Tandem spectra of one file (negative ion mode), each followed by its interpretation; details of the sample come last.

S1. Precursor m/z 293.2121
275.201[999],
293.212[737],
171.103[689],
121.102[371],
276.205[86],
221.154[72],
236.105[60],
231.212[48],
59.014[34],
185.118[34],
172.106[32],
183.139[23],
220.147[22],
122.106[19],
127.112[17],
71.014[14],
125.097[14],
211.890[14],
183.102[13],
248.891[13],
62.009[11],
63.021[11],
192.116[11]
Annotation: Lipid FA 18:3;O (C18H30O3, [M-H]-), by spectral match. Only the carbons, unsaturation and extra oxygens of the chain are known. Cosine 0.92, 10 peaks. Collision energy 27.5.
Fragment ions: m/z 293.212 precursor; m/z 275.201 C18H27O2-; m/z 231.212 C17H27-; m/z 185.118 C10H17O3-; m/z 171.103 C9H15O3-; m/z 125.097 C8H13O-; m/z 121.102 C9H13-

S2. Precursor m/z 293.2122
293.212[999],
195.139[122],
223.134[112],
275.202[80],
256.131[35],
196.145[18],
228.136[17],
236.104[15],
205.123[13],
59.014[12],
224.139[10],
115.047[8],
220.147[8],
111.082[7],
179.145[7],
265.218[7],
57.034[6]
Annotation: FA 18:3;O, C18H30O3, [M-H]- (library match). The places of the oxygens and of any double bond are not determined. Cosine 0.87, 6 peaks. Collision energy 27.5.
Fragment ions: m/z 293.212 precursor; m/z 275.202 C18H27O2-; m/z 223.134 C13H19O3-; m/z 195.139 C12H19O2-; m/z 179.145 C12H19O-; m/z 59.014 C2H3O2-

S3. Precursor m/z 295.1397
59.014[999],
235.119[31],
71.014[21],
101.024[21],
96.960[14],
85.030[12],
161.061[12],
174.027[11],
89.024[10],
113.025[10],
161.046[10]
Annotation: Ion formula C12H23O8-; adduct and structure open. Collision energy 27.5.
Fragment ions: m/z 59.014 C2H3O2-

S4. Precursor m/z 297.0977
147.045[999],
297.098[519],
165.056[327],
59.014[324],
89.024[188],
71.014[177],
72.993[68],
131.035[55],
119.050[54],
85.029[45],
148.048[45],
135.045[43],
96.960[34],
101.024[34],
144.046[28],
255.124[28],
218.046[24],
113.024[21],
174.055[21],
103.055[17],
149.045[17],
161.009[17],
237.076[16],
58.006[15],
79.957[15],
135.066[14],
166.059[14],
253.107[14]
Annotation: Ion C14H17O7-, likely [M-H]- of C14H18O7; structure open. Collision energy 27.5.
Fragment ions: m/z 297.098 precursor; m/z 165.056 C9H9O3-; m/z 147.045 C9H7O2-; m/z 135.045 C8H7O2-; m/z 131.035 C5H7O4-; m/z 119.050 C8H7O-; m/z 89.024 C3H5O3-; m/z 85.029 C4H5O2-; m/z 72.993 C2HO3-; m/z 71.014 C3H3O2-; m/z 59.014 C2H3O2-

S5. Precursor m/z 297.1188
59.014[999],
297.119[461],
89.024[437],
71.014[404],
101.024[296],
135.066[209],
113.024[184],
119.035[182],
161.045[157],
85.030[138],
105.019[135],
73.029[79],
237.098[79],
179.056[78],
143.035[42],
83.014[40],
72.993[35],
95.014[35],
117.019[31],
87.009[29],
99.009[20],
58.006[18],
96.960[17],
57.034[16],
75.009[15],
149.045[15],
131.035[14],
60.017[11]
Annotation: Ion formula C11H21O9-; adduct and structure open. Collision energy 27.5.
Fragment ions: m/z 297.119 precursor; m/z 237.098 C9H17O7-; m/z 179.056 C6H11O6-; m/z 161.045 C6H9O5-; m/z 143.035 C6H7O4-; m/z 135.066 C5H11O4-; m/z 119.035 C4H7O4-; m/z 113.024 C5H5O3-; m/z 105.019 C3H5O4-; m/z 101.024 C4H5O3-; m/z 89.024 C3H5O3-; m/z 85.030 C4H5O2-; m/z 83.014 C4H3O2-; m/z 73.029 C3H5O2-; m/z 71.014 C3H3O2-; m/z 59.014 C2H3O2-

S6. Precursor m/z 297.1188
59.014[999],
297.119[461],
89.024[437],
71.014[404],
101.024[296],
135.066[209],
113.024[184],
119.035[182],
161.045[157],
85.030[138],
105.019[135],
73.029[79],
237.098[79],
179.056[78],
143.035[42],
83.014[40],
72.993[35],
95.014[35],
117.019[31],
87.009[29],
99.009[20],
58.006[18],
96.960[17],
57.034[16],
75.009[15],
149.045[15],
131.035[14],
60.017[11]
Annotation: Ion formula C11H21O9-; adduct and structure open. Collision energy 27.5.
Fragment ions: m/z 297.119 precursor; m/z 237.098 C9H17O7-; m/z 179.056 C6H11O6-; m/z 161.045 C6H9O5-; m/z 143.035 C6H7O4-; m/z 135.066 C5H11O4-; m/z 119.035 C4H7O4-; m/z 113.024 C5H5O3-; m/z 105.019 C3H5O4-; m/z 101.024 C4H5O3-; m/z 89.024 C3H5O3-; m/z 85.030 C4H5O2-; m/z 83.014 C4H3O2-; m/z 73.029 C3H5O2-; m/z 71.014 C3H3O2-; m/z 59.014 C2H3O2-

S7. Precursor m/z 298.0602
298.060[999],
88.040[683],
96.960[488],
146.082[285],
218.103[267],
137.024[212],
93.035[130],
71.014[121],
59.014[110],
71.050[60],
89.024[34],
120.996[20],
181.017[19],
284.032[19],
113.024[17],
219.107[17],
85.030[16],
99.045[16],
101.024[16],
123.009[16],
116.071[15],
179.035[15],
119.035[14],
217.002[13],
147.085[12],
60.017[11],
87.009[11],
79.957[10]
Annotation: Ion C9H16NO8S-, likely [M-H]- of C9H17NO8S; structure open. Collision energy 27.5.
Ranked candidates for C9H17NO8S [M-H]-: CC(C)(COS(=O)(=O)O)C(O)C(=O)NCCC(=O)O (in silico), p=15%; CC(C)(CO)C(O)C(=O)NCCC(=O)OS(=O)(=O)O, p=7%; CC(C)(CO)C(OS(=O)(=O)O)C(=O)NCCC(=O)O (in silico), p=6%; not listed, p=72%
Fragment ions: m/z 298.060 precursor; m/z 218.103 C9H16NO5-; m/z 146.082 C6H12NO3-; m/z 137.024 C7H5O3-; m/z 96.960 HO4S-; m/z 93.035 C6H5O-; m/z 89.024 C3H5O3-; m/z 88.040 C3H6NO2-; m/z 71.050 C4H7O-; m/z 71.014 C3H3O2-; m/z 59.014 C2H3O2-

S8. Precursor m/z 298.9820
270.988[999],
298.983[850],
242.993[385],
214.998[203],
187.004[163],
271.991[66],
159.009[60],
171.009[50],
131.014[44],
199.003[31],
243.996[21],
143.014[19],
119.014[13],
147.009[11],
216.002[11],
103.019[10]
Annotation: Ion C14H3O8-, likely [M-H]- of C14H4O8; structure open. Collision energy 27.5.

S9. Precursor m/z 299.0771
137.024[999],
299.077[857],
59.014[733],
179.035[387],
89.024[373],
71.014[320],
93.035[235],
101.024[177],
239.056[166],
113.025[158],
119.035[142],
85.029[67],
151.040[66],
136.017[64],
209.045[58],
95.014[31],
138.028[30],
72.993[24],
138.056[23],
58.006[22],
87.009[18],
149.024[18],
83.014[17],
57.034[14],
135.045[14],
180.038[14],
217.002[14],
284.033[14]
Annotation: Ion formula C13H15O8-; adduct and structure open. Collision energy 27.5.
Fragment ions: m/z 299.077 precursor; m/z 239.056 C11H11O6-; m/z 209.045 C10H9O5-; m/z 179.035 C9H7O4-; m/z 151.040 C8H7O3-; m/z 137.024 C7H5O3-; m/z 119.035 C4H7O4-; m/z 113.025 C5H5O3-; m/z 101.024 C4H5O3-; m/z 93.035 C6H5O-; m/z 89.024 C3H5O3-; m/z 85.029 C4H5O2-; m/z 71.014 C3H3O2-; m/z 59.014 C2H3O2-

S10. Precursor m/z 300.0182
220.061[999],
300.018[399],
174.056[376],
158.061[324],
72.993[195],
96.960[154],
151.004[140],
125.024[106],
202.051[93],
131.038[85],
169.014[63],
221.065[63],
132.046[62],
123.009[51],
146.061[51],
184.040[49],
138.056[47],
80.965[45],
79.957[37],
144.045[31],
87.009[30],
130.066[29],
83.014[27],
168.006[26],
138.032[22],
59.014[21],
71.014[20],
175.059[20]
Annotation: Ion C11H10NO7S-, likely [M-H]- of C11H11NO7S; structure open. Collision energy 27.5.
Fragment ions: m/z 300.018 precursor; m/z 220.061 C11H10NO4-; m/z 202.051 C11H8NO3-; m/z 174.056 C10H8NO2-; m/z 169.014 C7H5O5-; m/z 158.061 C10H8NO-; m/z 146.061 C9H8NO-; m/z 138.056 C7H8NO2-; m/z 132.046 C8H6NO-; m/z 125.024 C6H5O3-; m/z 96.960 HO4S-; m/z 80.965 HO3S-; m/z 72.993 C2HO3-

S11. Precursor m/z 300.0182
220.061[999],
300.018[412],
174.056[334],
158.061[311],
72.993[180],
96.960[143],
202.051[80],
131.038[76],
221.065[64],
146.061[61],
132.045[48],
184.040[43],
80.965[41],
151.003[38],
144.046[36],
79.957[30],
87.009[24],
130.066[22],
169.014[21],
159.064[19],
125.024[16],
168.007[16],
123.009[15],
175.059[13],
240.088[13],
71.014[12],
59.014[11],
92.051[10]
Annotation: Ion C11H10NO7S-, likely [M-H]- of C11H11NO7S; structure open. Collision energy 27.5.
Fragment ions: m/z 300.018 precursor; m/z 220.061 C11H10NO4-; m/z 202.051 C11H8NO3-; m/z 174.056 C10H8NO2-; m/z 158.061 C10H8NO-; m/z 146.061 C9H8NO-; m/z 132.045 C8H6NO-; m/z 96.960 HO4S-; m/z 80.965 HO3S-; m/z 72.993 C2HO3-

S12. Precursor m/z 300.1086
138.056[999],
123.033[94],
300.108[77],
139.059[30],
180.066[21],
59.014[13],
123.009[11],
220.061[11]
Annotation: Ion C13H18NO7-, likely [M-H]- of C13H19NO7; structure open. Collision energy 27.5.
Ranked candidates for C13H19NO7 [M-H]-: CCC1=C(C)C(=O)N(C2OC(CO)C(O)C(O)C2O)C1=O, p=33%; not listed, p=67%
Fragment ions: m/z 300.108 precursor; m/z 138.056 C7H8NO2-

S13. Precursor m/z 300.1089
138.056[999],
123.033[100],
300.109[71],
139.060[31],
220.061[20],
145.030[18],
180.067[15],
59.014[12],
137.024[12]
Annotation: Ion C13H18NO7-, likely [M-H]- of C13H19NO7; structure open. Collision energy 27.5.
Ranked candidates for C13H19NO7 [M-H]-: CCC1=C(C)C(=O)N(C2OC(CO)C(O)C(O)C2O)C1=O, p=33%; not listed, p=67%
Fragment ions: m/z 300.109 precursor; m/z 138.056 C7H8NO2-; m/z 123.033 C6H5NO2-•

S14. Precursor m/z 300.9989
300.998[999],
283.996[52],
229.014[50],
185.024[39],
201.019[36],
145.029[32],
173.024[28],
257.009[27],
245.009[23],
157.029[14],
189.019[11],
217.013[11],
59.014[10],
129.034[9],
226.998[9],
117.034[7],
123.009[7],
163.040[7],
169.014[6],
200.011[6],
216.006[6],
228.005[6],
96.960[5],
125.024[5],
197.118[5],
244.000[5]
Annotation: Neutral formula C14H6O8 ([M-H]-); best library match Ellagic acid, SMILES O=c1oc2c(O)c(O)cc3c(=O)oc4c(O)c(O)cc1c4c23. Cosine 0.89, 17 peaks. Collision energy 27.5.

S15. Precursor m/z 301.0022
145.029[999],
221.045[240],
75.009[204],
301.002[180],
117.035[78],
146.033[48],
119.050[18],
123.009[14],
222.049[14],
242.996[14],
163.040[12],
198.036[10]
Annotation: Ion formula probably C11H9O8S-. Collision energy 27.5.
Fragment ions: m/z 301.002 precursor; m/z 221.045 C11H9O5-; m/z 145.029 C9H5O2-; m/z 117.035 C8H5O-; m/z 75.009 C2H3O3-

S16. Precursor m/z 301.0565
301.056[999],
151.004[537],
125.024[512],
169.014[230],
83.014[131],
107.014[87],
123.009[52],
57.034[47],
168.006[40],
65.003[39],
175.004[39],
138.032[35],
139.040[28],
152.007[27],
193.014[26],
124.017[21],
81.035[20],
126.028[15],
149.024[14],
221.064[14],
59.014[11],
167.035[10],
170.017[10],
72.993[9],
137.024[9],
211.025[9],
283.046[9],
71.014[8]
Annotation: Ion C12H13O9-, likely [M-H]- of C12H14O9; structure open. Collision energy 27.5.
Ranked candidates for C12H14O9 [M-H]-: O=C(O)c1c(O)cc(OC2OCC(O)C(O)C2O)cc1O (in silico), p=9%; O=C(O)c1c(O)cc(O)cc1OC1OCC(O)C(O)C1O (in silico), p=3%; not listed, p=88%
Fragment ions: m/z 301.056 precursor; m/z 193.014 C9H5O5-; m/z 169.014 C7H5O5-; m/z 139.040 C7H7O3-; m/z 125.024 C6H5O3-; m/z 83.014 C4H3O2-; m/z 65.003 C4HO-; m/z 57.034 C3H5O-

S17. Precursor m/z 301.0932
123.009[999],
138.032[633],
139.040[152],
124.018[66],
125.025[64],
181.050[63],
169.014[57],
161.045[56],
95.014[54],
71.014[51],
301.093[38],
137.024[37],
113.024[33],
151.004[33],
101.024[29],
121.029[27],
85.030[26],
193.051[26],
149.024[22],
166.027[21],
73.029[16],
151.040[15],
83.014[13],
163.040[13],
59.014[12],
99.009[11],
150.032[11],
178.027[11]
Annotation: Ion formula C13H17O8-; adduct and structure open. Likely class: Organooxygen compounds. Collision energy 27.5.
Fragment ions: m/z 301.093 precursor; m/z 181.050 C9H9O4-; m/z 169.014 C7H5O5-; m/z 161.045 C6H9O5-; m/z 139.040 C7H7O3-; m/z 138.032 C7H6O3-•; m/z 125.025 C6H5O3-; m/z 95.014 C5H3O2-; m/z 71.014 C3H3O2-

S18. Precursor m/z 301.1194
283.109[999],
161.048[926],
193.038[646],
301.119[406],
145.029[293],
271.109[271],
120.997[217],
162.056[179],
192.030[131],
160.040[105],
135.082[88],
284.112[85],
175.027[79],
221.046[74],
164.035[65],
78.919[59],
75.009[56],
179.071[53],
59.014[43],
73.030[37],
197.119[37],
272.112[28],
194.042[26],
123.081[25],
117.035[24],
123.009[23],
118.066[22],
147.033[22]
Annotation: Formula only (level 4): C16H18N2O4, [M-H]-. Collision energy 27.5.
Fragment ions: m/z 301.119 precursor; m/z 283.109 C16H15N2O3-; m/z 271.109 C15H15N2O3-; m/z 193.038 C9H7NO4-•; m/z 192.030 C9H6NO4-; m/z 179.071 C10H11O3-; m/z 164.035 C8H6NO3-; m/z 162.056 C9H8NO2-; m/z 161.048 C9H7NO2-•; m/z 160.040 C9H6NO2-; m/z 145.029 C9H5O2-; m/z 135.082 C9H11O-; m/z 75.009 C2H3O3-; m/z 59.014 C2H3O2-

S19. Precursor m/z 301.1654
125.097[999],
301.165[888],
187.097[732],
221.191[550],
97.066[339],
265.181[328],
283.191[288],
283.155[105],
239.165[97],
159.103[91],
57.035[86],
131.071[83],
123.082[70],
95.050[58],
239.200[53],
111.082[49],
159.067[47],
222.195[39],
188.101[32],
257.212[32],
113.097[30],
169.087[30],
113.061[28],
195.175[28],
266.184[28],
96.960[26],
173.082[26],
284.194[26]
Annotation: Ion C15H25O6-, likely [M-H]- of C15H26O6; structure open. Collision energy 27.5.
Ranked candidates for C15H26O6 [M-H]-: O=C(O)CCCCCCCC(=O)OCCCCCC(=O)O (in silico), p=12%; not listed, p=88%
Fragment ions: m/z 301.165 precursor; m/z 283.155 C15H23O5-; m/z 239.165 C14H23O3-; m/z 187.097 C9H15O4-; m/z 159.103 C8H15O3-; m/z 159.067 C7H11O4-; m/z 131.071 C6H11O3-; m/z 125.097 C8H13O-; m/z 123.082 C8H11O-; m/z 111.082 C7H11O-; m/z 97.066 C6H9O-; m/z 95.050 C6H7O-; m/z 57.035 C3H5O-

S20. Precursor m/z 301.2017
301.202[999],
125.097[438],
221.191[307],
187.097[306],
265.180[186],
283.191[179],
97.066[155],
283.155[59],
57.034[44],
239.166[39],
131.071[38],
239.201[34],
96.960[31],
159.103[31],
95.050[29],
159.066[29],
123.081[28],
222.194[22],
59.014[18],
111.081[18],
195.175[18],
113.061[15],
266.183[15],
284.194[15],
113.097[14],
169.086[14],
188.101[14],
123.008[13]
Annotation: Ion C16H29O5-, likely [M-H]- of C16H30O5; structure open. Collision energy 27.5.
Fragment ions: m/z 301.202 precursor; m/z 239.201 C15H27O2-; m/z 239.166 C14H23O3-; m/z 221.191 C15H25O-; m/z 187.097 C9H15O4-; m/z 159.103 C8H15O3-; m/z 159.066 C7H11O4-; m/z 131.071 C6H11O3-; m/z 125.097 C8H13O-; m/z 123.081 C8H11O-; m/z 111.081 C7H11O-; m/z 97.066 C6H9O-; m/z 95.050 C6H7O-; m/z 59.014 C2H3O2-; m/z 57.034 C3H5O-

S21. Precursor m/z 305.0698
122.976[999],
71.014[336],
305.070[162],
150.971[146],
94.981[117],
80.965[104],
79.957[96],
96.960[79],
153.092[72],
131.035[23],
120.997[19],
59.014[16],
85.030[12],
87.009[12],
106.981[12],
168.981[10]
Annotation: Ion C12H17O7S-, likely [M-H]- of C12H18O7S; structure open. Collision energy 27.5.
Fragment ions: m/z 305.070 precursor; m/z 153.092 C9H13O2-; m/z 150.971 C3H3O5S-; m/z 122.976 C2H3O4S-; m/z 96.960 HO4S-; m/z 94.981 CH3O3S-; m/z 80.965 HO3S-; m/z 71.014 C3H3O2-

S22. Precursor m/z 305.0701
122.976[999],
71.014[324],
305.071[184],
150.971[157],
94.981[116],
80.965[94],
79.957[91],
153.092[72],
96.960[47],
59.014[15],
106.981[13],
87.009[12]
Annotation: Ion C12H17O7S-, likely [M-H]- of C12H18O7S; structure open. Collision energy 27.5.
Fragment ions: m/z 305.071 precursor; m/z 153.092 C9H13O2-; m/z 150.971 C3H3O5S-; m/z 122.976 C2H3O4S-; m/z 96.960 HO4S-; m/z 94.981 CH3O3S-; m/z 80.965 HO3S-; m/z 71.014 C3H3O2-

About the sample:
Study organism: Camellia sinensis
MS platform: Q Exactive
Project: Reference metabolome of Camellia sinensis, several tissues, redundant spectra removed
